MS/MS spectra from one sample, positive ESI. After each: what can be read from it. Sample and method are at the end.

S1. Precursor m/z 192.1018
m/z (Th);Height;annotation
106.9833;81;
107.0759;78;
108.0823;121;
116.9688;133;
132.0826;132;
134.0512;94;
134.9444;78;
149.0837;378;
150.0915;567;C9H12NO+ (C2H2O lost)
192.1034;999;C11H14NO2+ (precursor)
Interpretation: Ion formula C11H14NO2+; adduct and structure open. Eluted at 145 s.

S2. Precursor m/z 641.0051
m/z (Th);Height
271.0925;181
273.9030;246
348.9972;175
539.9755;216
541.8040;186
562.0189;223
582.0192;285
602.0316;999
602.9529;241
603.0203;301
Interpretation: Unassigned. Eluted at 193 s.

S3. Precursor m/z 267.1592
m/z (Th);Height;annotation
121.1028;116;
137.0598;999;C8H9O2+
138.0588;85;
179.0984;111;
183.0753;113;
189.0919;116;C12H13O2+ (C3H10O2 lost)
191.1444;274;C13H19O+ (C2H4O3 lost)
203.1408;87;
221.0985;108;
249.1482;179;C15H21O3+ (H2O lost)
Interpretation: Ion formula C15H23O4+; adduct and structure open. Eluted at 258 s.

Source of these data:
Sample origin: Oculina patagonica
MS platform: maXis
Treatment: uninfected control
Method: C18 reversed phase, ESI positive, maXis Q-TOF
Setting: 28 °C
Material: coral tissue
Dataset: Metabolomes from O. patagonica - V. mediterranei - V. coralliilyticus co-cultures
Tags: Coral, vibrio, Coral bleaching
Repository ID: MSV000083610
